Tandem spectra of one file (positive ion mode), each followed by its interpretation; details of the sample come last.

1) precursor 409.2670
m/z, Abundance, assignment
101.0599, 3, C5H9O2+
107.0855, 1, 
109.0649, 3, C7H9O+
109.1012, 2, C8H13+
111.0805, 3, C7H11O+
113.0598, 4, C6H9O2+
115.0754, 3, C6H11O2+
119.0856, 1, 
121.1012, 2, 
123.0416, 1, 
123.0805, 7, C8H11O+
123.1169, 1, 
125.0598, 1, 
131.0704, 3, C6H11O3+
137.0962, 2, C9H13O+
139.0748, 1, 
141.0914, 1, 
151.0964, 1, 
155.0429, 14, C4H8N2NaO3+
155.1071, 1, 
165.0915, 2, C10H13O2+
165.2094, 1, 
180.0271, 2, C6H7NNaO4+
209.0788, 1, 
256.3214, 1, 
269.0991, 1, 
291.1589, 1, 
295.2249, 3, C16H32NaO3+
320.2556, 5, C18H35NNaO2+ (loss of C2H3NO3)
351.3918, 1, 
392.2411, 41, C20H35NNaO5+ (loss of NH3)
393.2446, 4, 
406.1937, 1, 
409.2677, 100, precursor
Ion C20H38N2NaO5+, likely [M+Na]+ of C20H38N2O5; structure open. (p = 0.99). RT = 7.1 min

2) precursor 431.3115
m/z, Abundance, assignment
106.0499, 31, C3H8NO3+
116.0343, 6, C4H6NO3+
145.0609, 100, C5H9N2O3+
146.0641, 3, 
163.0715, 9, C5H11N2O4+
187.0715, 7, C7H11N2O4+
233.2266, 5, C17H29+
251.2371, 7, C17H31O+
280.2637, 28, C18H34NO+
281.2672, 3, 
298.2743, 39, C18H36NO2+
299.2777, 4, 
308.2587, 3, 
326.2693, 25, C19H36NO3+
327.2725, 3, 
395.2908, 23, C22H39N2O4+ (loss of 2 H2O)
396.2940, 4, 
413.3013, 22, C22H41N2O5+ (loss of H2O)
414.3043, 4, 
Ion C22H43N2O6+, likely [M+H]+ of C22H42N2O6; structure open. (p = 0.97). RT = 7.3 min.
Candidates for C22H42N2O6 [M+H]+, with the chance of each: N-3-hydroxy-13-methyl-hexadecanoyl glycyl-serine, CC(C)CCCCCCCCCCCC(O)CC(=O)NCC(=O)NC(CO)C(=O)O: 0.30; CCCCCCCCCCCCCCC(O)CC(=O)NCC(=O)NC(CO)C(=O)O (in silico): 0.03; CCCC(C)CCCCCCCCCC(O)CC(=O)NCC(=O)NC(CO)C(=O)O: 0.03; not listed: 0.64

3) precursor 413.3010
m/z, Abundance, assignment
101.0598, 6, C5H9O2+
107.0856, 9, C8H11+
109.1013, 20, C8H13+
111.0803, 4, C7H11O+
113.0597, 10, C6H9O2+
116.0342, 11, C4H6NO3+
121.1012, 7, C9H13+
123.0417, 11, 
123.0804, 14, C8H11O+
123.1167, 9, C9H15+
125.0961, 5, C8H13O+
126.0550, 6, C6H8NO2+
133.0609, 52, C4H9N2O3+
133.1020, 4, C10H13+
137.0962, 8, C9H13O+
139.0754, 4, C8H11O2+
144.0655, 10, C6H10NO3+
145.0609, 100, C5H9N2O3+
165.0904, 6, C10H13O2+
166.0748, 4, 
169.0861, 4, C9H13O3+
181.0860, 4, C10H13O3+
209.0788, 17, 
223.0946, 11, 
224.0893, 4, 
245.2266, 4, C18H29+
263.2369, 4, C18H31O+
270.1425, 4, 
280.2637, 14, C18H34NO+
283.1158, 9, 
299.2571, 4, C18H35O3+
314.2053, 4, 
338.2036, 4, 
377.3055, 4, 
395.2908, 20, C22H39N2O4+ (loss of H2O)
413.3028, 17, precursor
Best ion formula, uncertain: C22H41N2O5+. (p = 0.88). RT = 7.3 min

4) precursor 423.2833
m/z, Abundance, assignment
101.0598, 2, C5H9O2+
107.0857, 1, 
109.0649, 2, C7H9O+
109.1014, 2, C8H13+
111.0804, 2, 
113.0597, 2, C6H9O2+
115.0755, 1, 
121.0629, 1, 
121.1014, 2, C9H13+
123.0420, 1, 
123.0806, 4, C8H11O+
125.0308, 1, 
125.0601, 1, 
131.0708, 1, 
135.1169, 1, 
137.0961, 2, C9H13O+
141.0911, 1, 
146.8208, 1, 
149.0239, 1, 
155.0428, 17, C4H8N2NaO3+
155.1068, 1, 
180.0266, 2, 
182.0812, 1, 
199.1078, 2, C9H15N2O3+
239.0957, 1, 
242.2757, 1, 
309.2406, 3, C17H34NaO3+
334.2714, 5, C19H37NNaO2+ (loss of C2H3NO3)
335.2756, 1, 
406.2321, 1, 
406.2567, 40, C21H37NNaO5+ (loss of NH3)
407.2596, 5, 
423.2834, 100, precursor
Ion C21H40N2NaO5+, likely [M+Na]+ of C21H40N2O5; structure open. (p = 0.99). RT = 7.4 min.
Candidates for C21H40N2O5 [M+Na]+, with the chance of each: CCCCCCCCCCCCCCC(O)CC(=O)NC(CC(N)=O)C(=O)O (in silico): 0.08; not listed: 0.92

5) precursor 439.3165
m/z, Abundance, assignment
100.0758, 36, C5H10NO+
116.0344, 2, 
117.1023, 2, 
123.0806, 2, 
168.0658, 7, C8H10NO3+
180.0656, 8, C9H10NO3+
197.0923, 17, C9H13N2O3+
198.0762, 13, C9H12NO4+
215.1030, 100, C9H15N2O4+
216.1065, 6, 
242.2480, 5, C15H32NO+
254.2480, 6, C16H32NO+
308.2951, 19, C20H38NO+
309.2991, 2, 
323.3059, 3, 
341.3165, 3, 
421.3066, 16, C24H41N2O4+ (loss of H2O)
422.3100, 4, 
439.3170, 7, precursor
Best ion formula, uncertain: C24H43N2O5+. (p = 0.53). RT = 7.4 min

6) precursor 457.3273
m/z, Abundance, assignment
100.0758, 39, C5H10NO+
116.0343, 2, 
117.1023, 9, C5H13N2O+
168.0657, 4, C8H10NO3+
180.0657, 9, C9H10NO3+
186.0762, 3, 
197.0922, 18, C9H13N2O3+
198.0762, 14, C9H12NO4+
215.1030, 100, C9H15N2O4+
216.1065, 5, 
242.2481, 7, C15H32NO+
254.2481, 6, C16H32NO+
296.2950, 6, C19H38NO+
308.2951, 19, C20H38NO+
309.2986, 3, 
323.3059, 3, 
341.3167, 11, C20H41N2O2+
342.3205, 2, 
421.3065, 21, C24H41N2O4+ (loss of 2 H2O)
422.3103, 4, 
439.3171, 14, C24H43N2O5+ (loss of H2O)
440.3204, 3, 
Ion C24H45N2O6+, likely [M+H]+ of C24H44N2O6; structure open. (p = 0.82). RT = 7.5 min

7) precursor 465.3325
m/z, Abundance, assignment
100.0758, 37, C5H10NO+
101.0598, 7, C5H9O2+
109.0649, 8, C7H9O+
109.1013, 8, C8H13+
111.0442, 3, 
111.0806, 7, C7H11O+
113.0598, 12, C6H9O2+
115.0755, 10, C6H11O2+
121.1012, 6, C9H13+
123.0415, 3, 
123.0805, 14, C8H11O+
123.1169, 5, C9H15+
125.0598, 4, C7H9O2+
127.1119, 3, 
131.0702, 6, C6H11O3+
135.1169, 3, 
137.0963, 6, C9H13O+
168.0661, 4, 
169.0864, 6, C9H13O3+
175.1115, 2, 
179.0823, 3, 
180.0656, 9, C9H10NO3+
184.0995, 3, 
197.0212, 17, 
197.0922, 17, C9H13N2O3+
198.0762, 14, C9H12NO4+
215.1029, 100, C9H15N2O4+
216.1067, 3, 
251.2372, 5, C17H31O+
280.2641, 9, C18H34NO+
325.2743, 30, C20H37O3+
334.3109, 13, C22H40NO+
349.3224, 3, 
447.3217, 15, C26H43N2O4+ (loss of H2O)
448.3250, 3, 
465.3349, 12, precursor
Best ion formula, uncertain: C26H45N2O5+. (p = 0.79). RT = 7.5 min

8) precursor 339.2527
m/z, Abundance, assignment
125.0598, 3, 
237.1851, 3, 
293.2476, 30, C19H33O2+ (loss of CH2O2)
294.2511, 4, 
321.2427, 100, C20H33O3+ (loss of H2O)
322.2460, 15, 
Ion C20H35O4+, likely [M+H]+ of C20H34O4; structure open. (p = 0.99). RT = 7.6 min.
Candidates for C20H34O4 [M+H]+, with the chance of each: 3-(1-hydroxydodecylidene)-6-propyloxane-2,4-dione, CCCCCCCCCCCC(O)=C1C(=O)CC(CCC)OC1=O: 0.32; 3,4-dihydroxy-2-tetradecanoylcyclohex-2-en-1-one, CCCCCCCCCCCCCC(=O)C1=C(O)C(O)CCC1=O: 0.09; 3-(1-hydroxybutylidene)-6-undecyloxane-2,4-dione, CCCCCCCCCCCC1CC(=O)C(=C(O)CCC)C(=O)O1: 0.05; not listed: 0.54

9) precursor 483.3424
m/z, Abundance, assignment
100.0758, 45, C5H10NO+
101.0599, 2, 
109.0649, 2, 
109.1013, 3, 
113.0597, 3, 
116.0343, 2, 
117.1024, 11, C5H13N2O+
121.1012, 3, 
123.0418, 3, 
123.0806, 5, C8H11O+
123.1170, 2, 
168.0657, 5, C8H10NO3+
180.0658, 7, C9H10NO3+
186.0763, 3, 
197.0921, 17, C9H13N2O3+
198.0761, 12, C9H12NO4+
215.1029, 100, C9H15N2O4+
216.1066, 5, 
280.2642, 6, C18H34NO+
322.3108, 3, 
334.3107, 16, C22H40NO+
335.3148, 3, 
349.3217, 3, 
367.3323, 13, C22H43N2O2+
447.3222, 21, C26H43N2O4+ (loss of 2 H2O)
448.3250, 3, 
465.3323, 13, C26H45N2O5+ (loss of H2O)
466.3366, 2, 
The ion is C26H47N2O6+. (p = 0.96). RT = 7.6 min

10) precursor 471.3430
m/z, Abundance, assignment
100.0758, 41, C5H10NO+
109.1012, 3, 
113.0598, 3, 
116.0343, 2, 
117.1024, 9, C5H13N2O+
123.0805, 7, C8H11O+
168.0654, 4, C8H10NO3+
169.0860, 3, 
180.0655, 7, C9H10NO3+
186.0756, 2, 
197.0921, 16, C9H13N2O3+
198.0763, 15, C9H12NO4+
209.0786, 4, 
215.1029, 100, C9H15N2O4+
216.1066, 5, 
256.2636, 7, C16H34NO+
268.2636, 6, C17H34NO+
310.3107, 5, C20H40NO+
322.3106, 17, C21H40NO+
337.3218, 3, 
355.3321, 13, C21H43N2O2+
356.3354, 3, 
435.3219, 16, C25H43N2O4+ (loss of 2 H2O)
436.3244, 4, 
453.3328, 8, C25H45N2O5+ (loss of H2O)
454.3367, 2, 
Ion C25H47N2O6+, likely [M+H]+ of C25H46N2O6; structure open. (p = 0.93). RT = 7.6 min

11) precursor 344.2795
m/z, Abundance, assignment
107.0855, 16, C8H11+
109.0649, 8, C7H9O+
109.1013, 34, C8H13+
111.0442, 12, C6H7O2+
111.0805, 9, C7H11O+
111.1169, 12, C8H15+
113.0597, 19, C6H9O2+
115.0756, 12, C6H11O2+
119.0857, 12, C9H11+
121.1013, 55, C9H13+
123.0805, 21, C8H11O+
123.1170, 27, C9H15+
125.0597, 7, C7H9O2+
125.1329, 6, C9H17+
130.0397, 5, 
135.0802, 6, C9H11O+
135.1169, 39, C10H15+
135.1211, 7, 
137.0963, 12, C9H13O+
137.1327, 7, C10H17+
139.1119, 9, C9H15O+
141.0907, 6, C8H13O2+
149.1328, 19, C11H17+
151.1121, 9, C10H15O+
161.1327, 7, C12H17+
163.1483, 16, C12H19+
169.0861, 14, C9H13O3+
177.1640, 13, C13H21+
233.2268, 52, C17H29+
251.2374, 32, C17H31O+ (loss of C2H7NO3)
255.1214, 8, 
280.2640, 13, C18H34NO+ (loss of CH2O2 + H2O)
302.2106, 6, 
326.2691, 100, C19H36NO3+ (loss of H2O)
327.2721, 16, 
The ion is C19H38NO4+. (p = 1.00). RT = 7.7 min

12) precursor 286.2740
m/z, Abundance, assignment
100.0758, 11, C5H10NO+
107.0856, 9, C8H11+
109.1013, 20, C8H13+
111.0805, 11, C7H11O+
111.1169, 17, C8H15+
114.0915, 16, C6H12NO+
121.1012, 18, C9H13+
123.1169, 18, C9H15+
125.0962, 7, C8H13O+
125.1327, 5, C9H17+
128.1071, 10, C7H14NO+
135.1169, 25, C10H15+
137.1326, 11, C10H17+
139.1118, 8, C9H15O+
142.1228, 7, C8H16NO+
149.1327, 21, C11H17+
151.1483, 5, C11H19+
153.1277, 7, C10H17O+
156.1385, 4, C9H18NO+
163.1483, 18, 
167.1432, 6, 
170.1542, 5, C10H20NO+
177.1640, 21, 
181.1590, 4, 
184.1696, 6, C11H22NO+
191.1796, 4, 
195.1741, 4, 
198.1853, 5, C12H24NO+ (loss of C5H12O)
212.2011, 6, C13H26NO+ (loss of C4H10O)
233.2267, 46, C17H29+ (loss of 2 H2O + NH3)
234.2302, 4, 
245.1286, 9, 
251.2373, 39, C17H31O+ (loss of H2O + NH3)
268.2638, 100, C17H34NO+ (loss of H2O)
269.2671, 8, 
286.2746, 4, precursor
Ion C17H36NO2+, likely [M+H]+ of C17H35NO2; structure open. (p = 0.72). RT = 7.8 min.
Candidates for C17H35NO2 [M+H]+, with the chance of each: 17-hydroxyheptadecanamide, NC(=O)CCCCCCCCCCCCCCCCO: 0.31; 11-hydroxyheptadecanamide, CCCCCCC(O)CCCCCCCCCC(N)=O: 0.03; 3-hydroxyheptadecanamide, CCCCCCCCCCCCCCC(O)CC(N)=O (in silico): 0.03; not listed: 0.63

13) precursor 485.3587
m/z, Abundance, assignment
100.0758, 46, C5H10NO+
109.1012, 3, 
116.0342, 2, 
117.1024, 8, C5H13N2O+
123.0806, 5, C8H11O+
123.1168, 2, 
168.0656, 5, C8H10NO3+
180.0655, 9, C9H10NO3+
186.0761, 3, 
197.0923, 17, C9H13N2O3+
198.0763, 12, C9H12NO4+
215.1030, 100, C9H15N2O4+
216.1070, 7, 
270.2795, 8, C17H36NO+
282.2793, 5, C18H36NO+
324.3260, 5, C21H42NO+
336.3266, 16, C22H42NO+
351.3369, 3, 
369.3481, 10, C22H45N2O2+
370.3519, 3, 
449.3379, 19, C26H45N2O4+ (loss of 2 H2O)
450.3409, 4, 
467.3484, 12, C26H47N2O5+ (loss of H2O)
Ion C26H49N2O6+, likely [M+H]+ of C26H48N2O6; structure open. (p = 0.84). RT = 7.8 min

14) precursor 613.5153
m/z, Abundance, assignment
115.0867, 100, C5H11N2O+
116.0707, 3, 
116.0899, 3, 
133.0972, 3, 
141.0661, 3, 
159.0766, 3, 
319.2748, 9, C20H35N2O+
333.2895, 3, 
337.2852, 38, C20H37N2O2+
338.2696, 8, C20H36NO3+
338.2888, 4, 
351.3009, 14, C21H39N2O2+
352.2850, 3, 
355.2959, 17, C20H39N2O3+
356.2991, 3, 
369.3113, 5, C21H41N2O3+
613.5157, 14, precursor
The ion is C35H69N2O6+. (p = 0.99). RT = 8.1 min

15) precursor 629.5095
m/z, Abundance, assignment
114.0551, 14, C5H8NO2+
123.0418, 2, 
131.0816, 100, C5H11N2O2+
132.0846, 3, 
157.0610, 2, 
205.1954, 2, 
223.2059, 2, 
290.2482, 2, 
335.2696, 10, C20H35N2O2+
353.2802, 74, C20H37N2O3+
354.2837, 10, 
367.2958, 2, 
371.2908, 19, C20H39N2O4+
372.2949, 3, 
611.4985, 2, 
629.5083, 4, precursor
Ion C35H69N2O7+, likely [M+H]+ of C35H68N2O7; structure open. (p = 0.81). RT = 8.2 min

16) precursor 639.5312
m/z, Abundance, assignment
115.0867, 100, C5H11N2O+
116.0707, 4, C5H10NO2+
116.0900, 3, 
133.0971, 2, 
141.0659, 2, 
159.0767, 3, 
345.2904, 12, C22H37N2O+
363.3010, 40, C22H39N2O2+
364.2851, 10, C22H38NO3+
364.3052, 6, 
381.3118, 21, C22H41N2O3+
382.3154, 4, 
399.3219, 2, 
639.5312, 13, precursor
Ion C37H71N2O6+, likely [M+H]+ of C37H70N2O6; structure open. (p = 0.98). RT = 8.2 min

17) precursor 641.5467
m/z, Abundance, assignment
115.0867, 100, C5H11N2O+
116.0707, 4, 
116.0900, 3, 
141.0659, 3, 
159.0765, 3, 
347.3060, 11, C22H39N2O+
348.3093, 2, 
351.3009, 4, 
365.3166, 51, C22H41N2O2+
366.3004, 11, C22H40NO3+
366.3205, 8, 
383.3271, 23, C22H43N2O3+
384.3305, 3, 
401.3373, 3, 
641.5466, 20, precursor
Ion C37H73N2O6+, likely [M+H]+ of C37H72N2O6; structure open. Class: Carboxylic acids and derivatives. (p = 0.90). RT = 8.5 min.
Candidates for C37H72N2O6 [M+H]+, with the chance of each: CC(C)CCCCCCCCCCCC(CC(=O)NC(CCCN)C(=O)O)OC(=O)CC(O)CCCCCCCCCC(C)C (in silico): 0.12; CC(C)CCCCCCCCCCCC(O)CC(=O)NC(CCCN)C(=O)OC(CCCCCCCCCC(C)C)CC(=O)O (in silico): 0.04; not listed: 0.84

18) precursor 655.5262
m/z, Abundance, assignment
106.0500, 56, C3H8NO3+
109.1013, 8, C8H13+
111.1169, 8, C8H15+
123.0415, 3, 
123.0804, 4, 
123.1168, 6, C9H15+
135.1168, 7, C10H15+
137.1325, 5, C10H17+
145.0609, 97, C5H9N2O3+
146.0640, 3, 
151.1481, 5, C11H19+
163.0714, 5, C5H11N2O4+
187.0716, 5, C7H11N2O4+
233.2269, 27, C17H29+
251.2371, 30, C17H31O+
252.2405, 3, 
280.2637, 81, C18H34NO+
281.2672, 12, 
298.2741, 22, C18H36NO2+
299.2781, 4, 
308.2587, 100, C19H34NO2+
309.2620, 18, 
312.2533, 6, C18H34NO3+
313.8916, 4, 
313.9060, 5, 
313.9208, 6, 
313.9364, 3, 
313.9527, 4, 
326.2694, 38, C19H36NO3+
327.2736, 6, 
330.2640, 8, C18H36NO4+
395.2906, 91, C22H39N2O4+
396.2948, 14, 
413.3013, 62, C22H41N2O5+
414.3043, 9, 
637.5167, 6, C37H69N2O6+ (loss of H2O)
Ion C37H71N2O7+, likely [M+H]+ of C37H70N2O7; structure open. (p = 0.99). RT = 9.7 min.
Candidates for C37H70N2O7 [M+H]+, with the chance of each: CC(C)CCCCCCCCCCCC(=O)OC(CCCCCCCCCCCC(C)C)CC(=O)NCC(=O)NC(CO)C(=O)O: 0.49; NAGlySer 15:0/17:0, CCCCCCCCCCCCCCC(=O)OC(CCCCCCCC)CCCCCCCC(=O)NCC(=O)NC(CO)C(=O)O: 0.05; not listed: 0.46

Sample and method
Organism: Chryseobacterium sp. YR485
MS platform: Q Exactive
Study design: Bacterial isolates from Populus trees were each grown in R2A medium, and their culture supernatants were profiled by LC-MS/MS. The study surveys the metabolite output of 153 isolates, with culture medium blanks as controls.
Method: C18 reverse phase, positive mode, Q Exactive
Medium: R2A
Strain: Chryseobacterium sp. YR485
Extract: methanol-water (1:1)
Material: culture supernatant
Data set: Populus trees 153 microbial isolates
Tags: Populus tree, Plant-microbiome
